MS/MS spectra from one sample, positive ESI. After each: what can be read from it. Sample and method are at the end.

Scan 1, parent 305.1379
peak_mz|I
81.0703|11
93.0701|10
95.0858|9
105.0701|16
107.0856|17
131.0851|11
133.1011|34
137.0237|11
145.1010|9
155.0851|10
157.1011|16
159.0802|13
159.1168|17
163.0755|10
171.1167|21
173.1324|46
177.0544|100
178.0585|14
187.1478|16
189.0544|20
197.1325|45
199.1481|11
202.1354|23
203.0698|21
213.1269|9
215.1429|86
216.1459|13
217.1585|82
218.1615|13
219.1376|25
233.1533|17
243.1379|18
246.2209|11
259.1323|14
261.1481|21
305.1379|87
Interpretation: Likely formula C17H20O5 ([M+H]+, ion C17H21O5+). Confidence 0.81. Retention 4.6 min.
Peak assignments: 81.0703 = C6H9+; 93.0701 = C7H9+; 95.0858 = C7H11+; 105.0701 = C8H9+; 107.0856 = C8H11+; 137.0237 = C7H5O3+; 155.0851 = C12H11+; 157.1011 = C12H13+; 159.0802 = C11H11O+; 163.0755 = C10H11O2+; 171.1167 = C13H15+; 177.0544 = C10H9O3+; 187.1478 = C14H19+; 189.0544 = C11H9O3+; 197.1325 = C15H17+; 199.1481 = C15H19+; 202.1354 = C14H18O+•; 203.0698 = C12H11O3+; 213.1269 = C15H17O+ (loss of C2H4O4); 215.1429 = C15H19O+ (loss of C2H2O4); 217.1585 = C15H21O+ (loss of C2O4); 219.1376 = C14H19O2+ (loss of C3H2O3); 233.1533 = C15H21O2+ (loss of C2O3); 243.1379 = C16H19O2+ (loss of CH2O3); 259.1323 = C16H19O3+ (loss of CH2O2); 261.1481 = C16H21O3+ (loss of CO2); 305.1379 = C17H21O5+ precursor
Structure candidates for C17H20O5 [M+H]+, most likely first: CC1(C(=O)O)CCCC2(C)c3ccc(O)c(O)c3C(=O)CC12 (in silico) 0.09; CC1(C(=O)O)CCCC2(C)c3cc(O)c(O)cc3C(=O)CC12 (in silico) 0.03; other 0.88

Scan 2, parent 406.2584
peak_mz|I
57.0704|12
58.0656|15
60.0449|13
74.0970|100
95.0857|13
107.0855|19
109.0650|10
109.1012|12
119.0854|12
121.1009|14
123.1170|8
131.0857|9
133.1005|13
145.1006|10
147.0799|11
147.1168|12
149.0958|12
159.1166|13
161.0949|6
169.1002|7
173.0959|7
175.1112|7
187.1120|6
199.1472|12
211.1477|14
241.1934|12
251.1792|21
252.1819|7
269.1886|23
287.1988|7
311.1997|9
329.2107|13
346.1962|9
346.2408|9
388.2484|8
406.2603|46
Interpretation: The ion is C23H36NO5+. Confidence 0.99. Retention 4.6 min.
Peak assignments: 57.0704 = C4H9+; 95.0857 = C7H11+; 107.0855 = C8H11+; 109.0650 = C7H9O+; 109.1012 = C8H13+; 119.0854 = C9H11+; 147.0799 = C10H11O+; 149.0958 = C10H13O+; 173.0959 = C12H13O+; 175.1112 = C12H15O+; 187.1120 = C13H15O+; 211.1477 = C16H19+; 311.1997 = C21H27O2+ (loss of C2H9NO3); 329.2107 = C21H29O3+ (loss of C2H7NO2); 388.2484 = C23H34NO4+ (loss of H2O); 406.2603 = C23H36NO5+ precursor

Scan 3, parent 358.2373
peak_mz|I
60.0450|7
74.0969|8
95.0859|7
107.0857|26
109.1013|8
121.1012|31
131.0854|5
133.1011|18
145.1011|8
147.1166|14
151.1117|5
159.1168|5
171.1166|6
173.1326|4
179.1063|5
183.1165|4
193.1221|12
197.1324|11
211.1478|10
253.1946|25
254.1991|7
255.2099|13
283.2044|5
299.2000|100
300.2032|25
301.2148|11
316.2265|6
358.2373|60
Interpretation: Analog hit: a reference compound | C=CC1(C)C=C2C(O)CC3C(C)(C(=O)O)CCCC3(C)C2CC1 | [M+CH3CN+H]+ | delta -2.0157 | -H2. That gives C20H28O3 ([M+CH3CN+H]+). The link is tentative. Retention 4.6 min.
Peak assignments: 95.0859 = C7H11+; 107.0857 = C8H11+; 109.1013 = C8H13+; 171.1166 = C13H15+; 179.1063 = C11H15O2+; 183.1165 = C14H15+; 193.1221 = C12H17O2+; 197.1324 = C15H17+; 211.1478 = C16H19+; 253.1946 = C19H25+; 255.2099 = C19H27+; 299.2000 = C20H27O2+ (loss of C2H5NO); 358.2373 = C22H32NO3+ precursor

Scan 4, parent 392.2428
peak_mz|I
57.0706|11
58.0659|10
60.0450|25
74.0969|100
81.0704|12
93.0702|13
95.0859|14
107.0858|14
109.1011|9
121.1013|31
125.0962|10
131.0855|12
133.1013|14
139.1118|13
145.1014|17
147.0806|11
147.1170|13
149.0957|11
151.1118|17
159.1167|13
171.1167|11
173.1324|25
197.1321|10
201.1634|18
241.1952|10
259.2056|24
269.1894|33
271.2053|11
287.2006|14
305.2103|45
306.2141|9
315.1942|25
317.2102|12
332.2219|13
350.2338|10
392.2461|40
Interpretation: The ion is C22H34NO5+. Confidence 0.98. Retention 4.6 min.
Peak assignments: 57.0706 = C4H9+; 58.0659 = C3H8N+; 60.0450 = C2H6NO+; 74.0969 = C4H12N+; 81.0704 = C6H9+; 93.0702 = C7H9+; 95.0859 = C7H11+; 107.0858 = C8H11+; 109.1011 = C8H13+; 125.0962 = C8H13O+; 139.1118 = C9H15O+; 147.0806 = C10H11O+; 149.0957 = C10H13O+; 151.1118 = C10H15O+; 171.1167 = C13H15+; 197.1321 = C15H17+; 201.1634 = C15H21+; 241.1952 = C18H25+; 259.2056 = C18H27O+; 269.1894 = C19H25O+; 271.2053 = C19H27O+; 287.2006 = C19H27O2+; 305.2103 = C19H29O3+ (loss of C3H5NO2); 332.2219 = C20H30NO3+ (loss of C2H4O2); 350.2338 = C20H32NO4+ (loss of C2H2O); 392.2461 = C22H34NO5+ precursor

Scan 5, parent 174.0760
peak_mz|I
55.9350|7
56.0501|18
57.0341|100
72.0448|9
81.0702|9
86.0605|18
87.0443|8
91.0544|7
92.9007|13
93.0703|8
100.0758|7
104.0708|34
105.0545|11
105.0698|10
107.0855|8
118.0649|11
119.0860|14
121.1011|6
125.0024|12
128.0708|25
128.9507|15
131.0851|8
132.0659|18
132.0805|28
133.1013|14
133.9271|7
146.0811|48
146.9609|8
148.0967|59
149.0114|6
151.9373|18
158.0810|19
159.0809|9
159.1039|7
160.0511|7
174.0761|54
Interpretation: The ion is C7H12NO4+. Confidence 0.98. Retention 4.6 min.
Peak assignments: 56.0501 = C3H6N+; 57.0341 = C3H5O+; 72.0448 = C3H6NO+; 81.0702 = C6H9+ (loss of CH3NO4); 86.0605 = C4H8NO+ (loss of C3H4O3); 87.0443 = C4H7O2+ (loss of C3H5NO2); 100.0758 = C5H10NO+ (loss of C2H2O3); 104.0708 = C4H10NO2+ (loss of C3H2O2); 105.0545 = C4H9O3+ (loss of C3H3NO); 128.0708 = C6H10NO2+ (loss of CH2O2); 132.0659 = C5H10NO3+ (loss of C2H2O); 146.0811 = C6H12NO3+ (loss of CO); 174.0761 = C7H12NO4+ precursor

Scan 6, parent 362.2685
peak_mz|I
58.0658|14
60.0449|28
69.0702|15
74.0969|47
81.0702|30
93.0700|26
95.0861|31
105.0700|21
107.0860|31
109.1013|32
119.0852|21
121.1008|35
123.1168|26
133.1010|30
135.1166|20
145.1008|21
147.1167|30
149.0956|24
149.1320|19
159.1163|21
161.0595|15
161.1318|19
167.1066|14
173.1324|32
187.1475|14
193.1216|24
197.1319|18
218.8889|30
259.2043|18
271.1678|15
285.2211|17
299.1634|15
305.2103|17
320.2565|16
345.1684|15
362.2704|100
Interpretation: The ion is C22H36NO3+. Confidence 1.00. Retention 4.6 min.
Peak assignments: 69.0702 = C5H9+; 81.0702 = C6H9+; 93.0700 = C7H9+; 95.0861 = C7H11+; 105.0700 = C8H9+; 107.0860 = C8H11+; 109.1013 = C8H13+; 119.0852 = C9H11+; 149.0956 = C10H13O+; 149.1320 = C11H17+; 161.0595 = C10H9O2+; 161.1318 = C12H17+; 167.1066 = C10H15O2+; 187.1475 = C14H19+; 193.1216 = C12H17O2+; 197.1319 = C15H17+; 285.2211 = C20H29O+ (loss of C2H7NO2); 305.2103 = C19H29O3+ (loss of C3H7N); 362.2704 = C22H36NO3+ precursor

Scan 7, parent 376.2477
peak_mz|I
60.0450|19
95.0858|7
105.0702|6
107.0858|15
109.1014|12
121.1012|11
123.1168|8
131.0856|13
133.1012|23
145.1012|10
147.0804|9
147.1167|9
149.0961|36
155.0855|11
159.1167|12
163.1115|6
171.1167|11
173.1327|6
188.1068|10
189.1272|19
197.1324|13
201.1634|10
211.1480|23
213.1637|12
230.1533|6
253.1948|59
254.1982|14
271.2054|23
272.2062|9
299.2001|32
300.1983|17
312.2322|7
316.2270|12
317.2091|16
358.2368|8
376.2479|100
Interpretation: The ion is C22H34NO4+. Confidence 1.00. Retention 4.7 min.
Peak assignments: 95.0858 = C7H11+; 105.0702 = C8H9+; 107.0858 = C8H11+; 109.1014 = C8H13+; 147.0804 = C10H11O+; 149.0961 = C10H13O+; 155.0855 = C12H11+; 163.1115 = C11H15O+; 171.1167 = C13H15+; 188.1068 = C12H14NO+; 189.1272 = C13H17O+; 197.1324 = C15H17+; 201.1634 = C15H21+; 211.1480 = C16H19+; 213.1637 = C16H21+; 230.1533 = C15H20NO+; 253.1948 = C19H25+; 271.2054 = C19H27O+; 299.2001 = C20H27O2+ (loss of C2H7NO2); 312.2322 = C21H30NO+ (loss of CH2O2 + H2O); 316.2270 = C20H30NO2+ (loss of C2H4O2); 358.2368 = C22H32NO3+ (loss of H2O); 376.2479 = C22H34NO4+ precursor

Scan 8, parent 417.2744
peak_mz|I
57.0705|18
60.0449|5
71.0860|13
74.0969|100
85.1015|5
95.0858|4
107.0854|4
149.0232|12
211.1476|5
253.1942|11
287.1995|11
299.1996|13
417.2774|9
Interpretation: The ion is C24H37N2O4+. This ion alone may not settle the call. Confidence 0.96. Retention 4.7 min.
Peak assignments: 57.0705 = C4H9+; 60.0449 = C2H6NO+; 71.0860 = C5H11+; 74.0969 = C4H12N+; 85.1015 = C6H13+; 95.0858 = C7H11+; 107.0854 = C8H11+; 149.0232 = C8H5O3+; 211.1476 = C16H19+; 253.1942 = C19H25+; 417.2774 = C24H37N2O4+ precursor

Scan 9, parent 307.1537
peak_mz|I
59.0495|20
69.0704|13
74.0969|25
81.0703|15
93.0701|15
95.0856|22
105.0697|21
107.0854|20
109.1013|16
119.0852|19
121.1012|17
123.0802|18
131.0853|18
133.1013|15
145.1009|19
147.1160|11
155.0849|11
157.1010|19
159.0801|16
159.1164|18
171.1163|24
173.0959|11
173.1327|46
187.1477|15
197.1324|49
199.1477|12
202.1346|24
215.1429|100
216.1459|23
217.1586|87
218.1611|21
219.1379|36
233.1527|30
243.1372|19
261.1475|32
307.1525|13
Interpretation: Likely formula C17H22O5 ([M+H]+, ion C17H23O5+). Confidence 0.94. Retention 4.7 min.
Peak assignments: 59.0495 = C3H7O+; 69.0704 = C5H9+; 81.0703 = C6H9+; 93.0701 = C7H9+; 95.0856 = C7H11+; 105.0697 = C8H9+; 107.0854 = C8H11+; 109.1013 = C8H13+; 119.0852 = C9H11+; 123.0802 = C8H11O+; 155.0849 = C12H11+; 157.1010 = C12H13+; 159.0801 = C11H11O+; 171.1163 = C13H15+; 173.0959 = C12H13O+; 187.1477 = C14H19+; 197.1324 = C15H17+; 199.1477 = C15H19+; 202.1346 = C14H18O+•; 215.1429 = C15H19O+ (loss of C2H4O4); 217.1586 = C15H21O+ (loss of C2H2O4); 219.1379 = C14H19O2+ (loss of C3H4O3); 243.1372 = C16H19O2+ (loss of CH2O2 + H2O); 307.1525 = C17H23O5+ precursor
Structure candidates for C17H22O5 [M+H]+, most likely first: Tenulin, CC1CC2OC(=O)C3(C)C2C(OC3(C)O)C2(C)C(=O)C=CC12 0.24; CC1CCC23C4C(=O)OC2(C1)OC1OC(=O)C4C1(C)C3(C)C 0.08; CC12C(=O)OC3CC4C(=O)CCCC4C4(CCC1(O)OC4)C32 0.05; other 0.63

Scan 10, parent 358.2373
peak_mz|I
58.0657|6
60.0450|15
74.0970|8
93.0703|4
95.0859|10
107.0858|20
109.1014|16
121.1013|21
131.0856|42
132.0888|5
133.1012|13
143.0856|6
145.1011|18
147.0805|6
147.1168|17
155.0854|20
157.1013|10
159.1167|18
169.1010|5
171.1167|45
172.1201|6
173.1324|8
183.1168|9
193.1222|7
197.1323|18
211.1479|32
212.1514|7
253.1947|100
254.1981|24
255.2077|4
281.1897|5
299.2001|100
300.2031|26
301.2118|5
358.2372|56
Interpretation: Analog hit: a known compound | C=CC1(C)C=C2C(O)CC3C(C)(C(=O)O)CCCC3(C)C2CC1 | [M+CH3CN+H]+ | delta -2.0157 | -H2. Ion C22H32NO3+, neutral C20H28O3. Probably two fewer hydrogens (one more ring or double bond); the site is not known. The scaffold is a hypothesis. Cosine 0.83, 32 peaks. Retention 4.7 min.
Peak assignments: 93.0703 = C7H9+; 95.0859 = C7H11+; 107.0858 = C8H11+; 109.1014 = C8H13+; 143.0856 = C11H11+; 155.0854 = C12H11+; 157.1013 = C12H13+; 169.1010 = C13H13+; 171.1167 = C13H15+; 183.1168 = C14H15+; 193.1222 = C12H17O2+; 197.1323 = C15H17+; 211.1479 = C16H19+; 253.1947 = C19H25+; 281.1897 = C20H25O+ (loss of C2H7NO2); 299.2001 = C20H27O2+ (loss of C2H5NO); 358.2372 = C22H32NO3+ precursor

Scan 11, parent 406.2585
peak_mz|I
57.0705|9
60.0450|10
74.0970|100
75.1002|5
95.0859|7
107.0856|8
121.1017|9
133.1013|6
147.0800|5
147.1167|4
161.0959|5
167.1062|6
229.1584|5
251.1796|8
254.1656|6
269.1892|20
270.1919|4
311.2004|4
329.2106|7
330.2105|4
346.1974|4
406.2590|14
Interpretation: The ion is C23H36NO5+. Confidence 0.93. Retention 4.7 min.
Peak assignments: 57.0705 = C4H9+; 60.0450 = C2H6NO+; 74.0970 = C4H12N+; 95.0859 = C7H11+; 107.0856 = C8H11+; 147.0800 = C10H11O+; 161.0959 = C11H13O+; 167.1062 = C10H15O2+; 229.1584 = C16H21O+; 269.1892 = C19H25O+; 311.2004 = C21H27O2+ (loss of C2H9NO3); 329.2106 = C21H29O3+ (loss of C2H7NO2); 406.2590 = C23H36NO5+ precursor

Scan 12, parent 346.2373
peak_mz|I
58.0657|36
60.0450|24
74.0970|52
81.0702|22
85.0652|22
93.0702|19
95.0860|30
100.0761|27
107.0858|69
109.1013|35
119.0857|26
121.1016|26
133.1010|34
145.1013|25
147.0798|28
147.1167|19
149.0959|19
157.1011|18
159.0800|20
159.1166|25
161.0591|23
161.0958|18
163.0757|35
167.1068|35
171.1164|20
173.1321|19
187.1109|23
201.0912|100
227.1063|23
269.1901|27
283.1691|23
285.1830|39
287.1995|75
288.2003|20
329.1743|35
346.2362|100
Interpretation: The ion is C21H32NO3+. Confidence 1.00. Retention 4.7 min.
Peak assignments: 81.0702 = C6H9+; 85.0652 = C5H9O+; 93.0702 = C7H9+; 95.0860 = C7H11+; 107.0858 = C8H11+; 109.1013 = C8H13+; 119.0857 = C9H11+; 147.0798 = C10H11O+; 149.0959 = C10H13O+; 157.1011 = C12H13+; 159.0800 = C11H11O+; 161.0591 = C10H9O2+; 161.0958 = C11H13O+; 163.0757 = C10H11O2+; 167.1068 = C10H15O2+; 171.1164 = C13H15+; 187.1109 = C13H15O+; 201.0912 = C13H13O2+; 269.1901 = C19H25O+ (loss of C2H7NO2); 283.1691 = C19H23O2+ (loss of C2H9NO); 346.2362 = C21H32NO3+ precursor

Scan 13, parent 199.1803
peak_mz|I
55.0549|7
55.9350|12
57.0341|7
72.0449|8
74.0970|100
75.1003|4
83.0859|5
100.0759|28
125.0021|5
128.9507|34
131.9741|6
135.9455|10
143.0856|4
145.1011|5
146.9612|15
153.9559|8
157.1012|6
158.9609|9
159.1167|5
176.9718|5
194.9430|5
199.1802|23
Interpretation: Likely formula C11H22N2O ([M+H]+, ion C11H23N2O+). Confidence 0.94. Retention 4.7 min.
Peak assignments: 55.0549 = C4H7+; 57.0341 = C3H5O+; 72.0449 = C3H6NO+; 74.0970 = C4H12N+; 83.0859 = C6H11+; 100.0759 = C5H10NO+ (loss of C6H13N); 199.1802 = C11H23N2O+ precursor
Structure candidates for C11H22N2O [M+H]+, most likely first: 3-cyclohexyl-1,1-diethylurea, CCN(CC)C(=O)NC1CCCCC1 0.45; other 0.55

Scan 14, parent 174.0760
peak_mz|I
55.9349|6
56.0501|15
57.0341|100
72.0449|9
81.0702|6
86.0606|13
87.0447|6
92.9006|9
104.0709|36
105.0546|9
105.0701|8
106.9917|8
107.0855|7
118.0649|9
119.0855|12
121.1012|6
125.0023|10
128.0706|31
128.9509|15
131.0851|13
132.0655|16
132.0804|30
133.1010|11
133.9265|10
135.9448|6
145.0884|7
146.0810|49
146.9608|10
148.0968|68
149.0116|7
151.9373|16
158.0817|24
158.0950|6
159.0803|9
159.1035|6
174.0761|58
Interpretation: The ion is C7H12NO4+. Confidence 0.98. Retention 4.7 min.
Peak assignments: 56.0501 = C3H6N+; 57.0341 = C3H5O+; 72.0449 = C3H6NO+; 81.0702 = C6H9+ (loss of CH3NO4); 86.0606 = C4H8NO+ (loss of C3H4O3); 87.0447 = C4H7O2+ (loss of C3H5NO2); 104.0709 = C4H10NO2+ (loss of C3H2O2); 105.0546 = C4H9O3+ (loss of C3H3NO); 128.0706 = C6H10NO2+ (loss of CH2O2); 132.0655 = C5H10NO3+ (loss of C2H2O); 146.0810 = C6H12NO3+ (loss of CO); 174.0761 = C7H12NO4+ precursor

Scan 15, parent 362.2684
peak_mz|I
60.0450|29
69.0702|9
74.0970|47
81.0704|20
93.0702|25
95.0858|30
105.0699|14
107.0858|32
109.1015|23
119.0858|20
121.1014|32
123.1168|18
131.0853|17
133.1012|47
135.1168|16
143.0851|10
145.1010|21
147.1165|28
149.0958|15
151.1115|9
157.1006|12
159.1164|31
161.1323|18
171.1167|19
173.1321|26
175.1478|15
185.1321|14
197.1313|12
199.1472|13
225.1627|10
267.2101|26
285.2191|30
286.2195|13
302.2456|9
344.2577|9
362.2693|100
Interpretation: The ion is C22H36NO3+. Confidence 1.00. Retention 4.7 min.
Peak assignments: 60.0450 = C2H6NO+; 69.0702 = C5H9+; 74.0970 = C4H12N+; 81.0704 = C6H9+; 93.0702 = C7H9+; 95.0858 = C7H11+; 105.0699 = C8H9+; 107.0858 = C8H11+; 109.1015 = C8H13+; 119.0858 = C9H11+; 143.0851 = C11H11+; 149.0958 = C10H13O+; 151.1115 = C10H15O+; 157.1006 = C12H13+; 161.1323 = C12H17+; 171.1167 = C13H15+; 175.1478 = C13H19+; 185.1321 = C14H17+; 267.2101 = C20H27+ (loss of C2H9NO3); 344.2577 = C22H34NO2+ (loss of H2O); 362.2693 = C22H36NO3+ precursor

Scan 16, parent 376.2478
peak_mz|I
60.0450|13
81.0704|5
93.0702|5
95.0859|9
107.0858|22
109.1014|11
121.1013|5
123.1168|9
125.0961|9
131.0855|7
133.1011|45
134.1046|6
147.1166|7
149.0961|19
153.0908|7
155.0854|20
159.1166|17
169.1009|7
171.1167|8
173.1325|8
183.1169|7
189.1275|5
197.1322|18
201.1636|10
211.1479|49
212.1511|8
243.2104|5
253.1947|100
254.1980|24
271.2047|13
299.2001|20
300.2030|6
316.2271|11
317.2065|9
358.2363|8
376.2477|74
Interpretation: The ion is C22H34NO4+. Likely class: Prenol lipids. Confidence 1.00. Retention 4.8 min.
Peak assignments: 81.0704 = C6H9+; 93.0702 = C7H9+; 95.0859 = C7H11+; 107.0858 = C8H11+; 109.1014 = C8H13+; 125.0961 = C8H13O+; 149.0961 = C10H13O+; 153.0908 = C9H13O2+; 155.0854 = C12H11+; 169.1009 = C13H13+; 171.1167 = C13H15+; 183.1169 = C14H15+; 189.1275 = C13H17O+; 197.1322 = C15H17+; 201.1636 = C15H21+; 211.1479 = C16H19+; 243.2104 = C18H27+; 253.1947 = C19H25+; 299.2001 = C20H27O2+ (loss of C2H7NO2); 316.2271 = C20H30NO2+ (loss of C2H4O2); 376.2477 = C22H34NO4+ precursor

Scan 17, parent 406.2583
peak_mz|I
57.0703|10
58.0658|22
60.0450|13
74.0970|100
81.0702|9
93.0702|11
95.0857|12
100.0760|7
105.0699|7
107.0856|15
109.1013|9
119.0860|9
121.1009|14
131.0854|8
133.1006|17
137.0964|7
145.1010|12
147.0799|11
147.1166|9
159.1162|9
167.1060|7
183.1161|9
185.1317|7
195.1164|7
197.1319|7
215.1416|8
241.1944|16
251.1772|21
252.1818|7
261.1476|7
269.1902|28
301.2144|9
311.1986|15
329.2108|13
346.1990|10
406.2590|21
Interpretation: The ion is C23H36NO5+. Confidence 0.99. Retention 4.8 min.
Peak assignments: 57.0703 = C4H9+; 81.0702 = C6H9+; 93.0702 = C7H9+; 95.0857 = C7H11+; 105.0699 = C8H9+; 107.0856 = C8H11+; 109.1013 = C8H13+; 119.0860 = C9H11+; 137.0964 = C9H13O+; 147.0799 = C10H11O+; 167.1060 = C10H15O2+; 183.1161 = C14H15+; 185.1317 = C14H17+; 195.1164 = C15H15+; 197.1319 = C15H17+; 241.1944 = C18H25+; 269.1902 = C19H25O+; 329.2108 = C21H29O3+ (loss of C2H7NO2); 406.2590 = C23H36NO5+ precursor

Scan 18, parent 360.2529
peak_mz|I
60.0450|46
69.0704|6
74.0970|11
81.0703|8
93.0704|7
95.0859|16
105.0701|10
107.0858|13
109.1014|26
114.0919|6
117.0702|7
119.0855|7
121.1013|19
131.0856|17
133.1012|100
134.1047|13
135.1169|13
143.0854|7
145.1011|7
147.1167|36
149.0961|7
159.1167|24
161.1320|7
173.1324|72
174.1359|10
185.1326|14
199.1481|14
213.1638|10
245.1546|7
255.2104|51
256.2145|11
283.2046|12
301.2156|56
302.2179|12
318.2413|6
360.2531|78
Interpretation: Likely formula C22H33NO3 ([M+H]+, ion C22H34NO3+). Confidence 0.96. Retention 4.8 min.
Peak assignments: 60.0450 = C2H6NO+; 69.0704 = C5H9+; 74.0970 = C4H12N+; 81.0703 = C6H9+; 93.0704 = C7H9+; 95.0859 = C7H11+; 105.0701 = C8H9+; 107.0858 = C8H11+; 109.1014 = C8H13+; 114.0919 = C6H12NO+; 117.0702 = C9H9+; 119.0855 = C9H11+; 143.0854 = C11H11+; 149.0961 = C10H13O+; 161.1320 = C12H17+; 185.1326 = C14H17+; 199.1481 = C15H19+; 213.1638 = C16H21+; 245.1546 = C16H21O2+; 255.2104 = C19H27+; 301.2156 = C20H29O2+ (loss of C2H5NO); 360.2531 = C22H34NO3+ precursor

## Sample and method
Source given for the study: environmental samples
Acquired on: Q Exactive HF
Preparation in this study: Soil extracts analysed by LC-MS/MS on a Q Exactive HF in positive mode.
Setting: forest
Method: positive mode LC-MS/MS, Q Exactive HF
Material: forest soil
Study: Tuebingen Forest Soil Meta-Metabolome
Repository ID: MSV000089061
